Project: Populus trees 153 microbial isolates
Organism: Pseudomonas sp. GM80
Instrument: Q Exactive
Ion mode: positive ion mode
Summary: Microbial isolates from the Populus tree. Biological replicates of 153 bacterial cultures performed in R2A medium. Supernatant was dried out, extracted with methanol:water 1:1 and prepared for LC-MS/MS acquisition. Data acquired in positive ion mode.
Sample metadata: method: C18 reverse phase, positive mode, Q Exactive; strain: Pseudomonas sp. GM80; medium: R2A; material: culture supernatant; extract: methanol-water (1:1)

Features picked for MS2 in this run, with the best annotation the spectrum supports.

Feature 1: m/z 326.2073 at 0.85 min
116.0706 63 C5H10NO2+
126.0550 33
166.0613 23
183.1493 415 C10H19N2O+ (loss of C6H9NO3)
184.1529 25
211.1442 392 C11H19N2O2+ (loss of C5H9NO2)
212.1478 27
213.1234 999 C10H17N2O3+ (loss of C6H11NO)
214.1270 59
326.2076 70 C16H28N3O4+ precursor
Annotation: Likely formula C16H27N3O4 ([M+H]+, ion C16H28N3O4+). Likely class: Polypeptides. Estimated probability 1.00.
Possible structures for C16H27N3O4 [M+H]+ (probability): Ile-Pro-Pro, CCC(C)C(N)C(=O)N1CCCC1C(=O)N1CCCC1C(=O)O 0.47 | Leu-Pro-Pro, CC(C)CC(N)C(=O)N1CCCC1C(=O)N1CCCC1C(=O)O 0.32 | something else 0.21

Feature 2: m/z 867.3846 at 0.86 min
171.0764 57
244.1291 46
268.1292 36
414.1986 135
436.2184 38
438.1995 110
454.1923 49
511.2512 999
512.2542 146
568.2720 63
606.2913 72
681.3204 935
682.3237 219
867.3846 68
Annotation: Unknown.

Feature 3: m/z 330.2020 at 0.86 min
116.0706 82 C5H10NO2+
120.0656 100 C4H10NO3+
129.1023 32
171.1128 52 C8H15N2O2+ (loss of C7H13NO3)
183.1130 53 C9H15N2O2+ (loss of C6H13NO3)
183.1493 162 C10H19N2O+ (loss of C5H9NO4)
186.1238 64 C8H16N3O2+ (loss of C7H12O3)
199.1077 111 C9H15N2O3+ (loss of C6H13NO2)
211.1442 123 C11H19N2O2+ (loss of C4H9NO3)
217.1184 999 C9H17N2O4+ (loss of C6H11NO)
218.1219 55
233.1499 38
312.1911 39
330.2007 102 C15H28N3O5+ precursor
Annotation: Likely formula C15H27N3O5 ([M+H]+, ion C15H28N3O5+). Likely class: Carboxylic acids and derivatives. Estimated probability 0.99.
Possible structures for C15H27N3O5 [M+H]+ (probability): Ile-Pro-Thr, CCC(C)C(N)C(=O)N1CCCC1C(=O)NC(C(=O)O)C(C)O 0.24 | Leu-Pro-Thr, CC(C)CC(N)C(=O)N1CCCC1C(=O)NC(C(=O)O)C(C)O 0.08 | something else 0.68

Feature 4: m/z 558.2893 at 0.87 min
129.1022 229 C6H13N2O+
145.0972 182 C6H13N2O2+
147.0763 200 C5H11N2O3+
171.0766 453 C7H11N2O3+
188.1032 195 C7H14N3O3+
242.1135 190 C10H16N3O4+
260.1609 204 C11H22N3O4+
284.1607 653 C13H22N3O4+
327.2028 238
388.1831 226 C15H26N5O7+ (loss of C8H14N2O2)
412.2199 267 C18H30N5O6+ (loss of C5H10N2O3)
430.2298 999 C18H32N5O7+ (loss of C5H8N2O2)
445.2048 175 C17H29N6O8+ (loss of C6H11NO)
558.2889 479 C23H40N7O9+ precursor
Annotation: Likely formula C23H39N7O9 ([M+H]+, ion C23H40N7O9+). Estimated probability 0.94.

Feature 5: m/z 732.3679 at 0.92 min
289.1660 115 C15H21N4O2+
317.1608 76 C16H21N4O3+
400.1981 30
418.2084 25
468.2554 25
489.2462 37
603.3251 999
604.3279 220
714.3573 358 C36H50ClFN7O5+ (loss of H2O)
715.3599 77
732.3680 153 C36H52ClFN7O6+ precursor
Annotation: Formula C36H51ClFN7O6 ([M+H]+), rings plus double bonds: 14. No structure assigned.

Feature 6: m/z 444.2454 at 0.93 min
155.0816 454 C7H11N2O2+
171.0765 311 C7H11N2O3+
183.1492 238 C10H19N2O+
185.1284 237 C9H17N2O2+
189.0870 999 C7H13N2O4+
203.1026 446 C8H15N2O4+
242.1136 404 C10H16N3O4+
260.1242 683 C10H18N3O5+ (loss of C9H16N2O2)
270.1450 538 C12H20N3O4+ (loss of C7H14N2O3)
313.1508 395 C13H21N4O5+ (loss of C6H13NO2)
331.1613 721 C13H23N4O6+ (loss of C6H11NO)
341.2186 289 C16H29N4O4+ (loss of C3H5NO3)
345.1770 912 C14H25N4O6+ (loss of C5H9NO)
444.2453 669 C19H34N5O7+ precursor
Annotation: Likely formula C19H33N5O7 ([M+H]+, ion C19H34N5O7+). Estimated probability 0.92.

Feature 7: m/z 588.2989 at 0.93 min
147.0764 189 C5H11N2O3+
171.0765 249 C7H11N2O3+
188.1031 83 C7H14N3O3+
254.1135 57 C11H16N3O4+
256.1655 97 C12H22N3O3+
260.1606 172 C11H22N3O4+
284.1605 461 C13H22N3O4+
396.2249 40 C18H30N5O5+ (loss of C6H12N2O5)
412.2182 42
424.2192 192
430.2298 999 C18H32N5O7+ (loss of C6H10N2O3)
431.2328 158
442.2300 46 C19H32N5O7+ (loss of C5H10N2O3)
570.2874 95 C24H40N7O9+ (loss of H2O)
Annotation: Likely formula C24H41N7O10 ([M+H]+, ion C24H42N7O10+). Likely class: Carboxylic acids and derivatives. Estimated probability 0.91.

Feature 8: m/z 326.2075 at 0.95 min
116.0707 81 C5H10NO2+
118.0863 27
126.0550 31
166.0613 30
183.1130 94 C9H15N2O2+ (loss of C7H13NO2)
183.1492 426 C10H19N2O+ (loss of C6H9NO3)
184.1526 25
211.1062 32
211.1442 409 C11H19N2O2+ (loss of C5H9NO2)
213.0482 34
213.1234 999 C10H17N2O3+ (loss of C6H11NO)
214.1270 65
229.1185 96 C10H17N2O4+ (loss of C6H11N)
326.2073 71 C16H28N3O4+ precursor
Annotation: Likely formula C16H27N3O4 ([M+H]+, ion C16H28N3O4+). Likely class: Polypeptides. Estimated probability 0.99.
Possible structures for C16H27N3O4 [M+H]+ (probability): Ile-Pro-Pro, CCC(C)C(N)C(=O)N1CCCC1C(=O)N1CCCC1C(=O)O 0.47 | Leu-Pro-Pro, CC(C)CC(N)C(=O)N1CCCC1C(=O)N1CCCC1C(=O)O 0.32 | something else 0.21
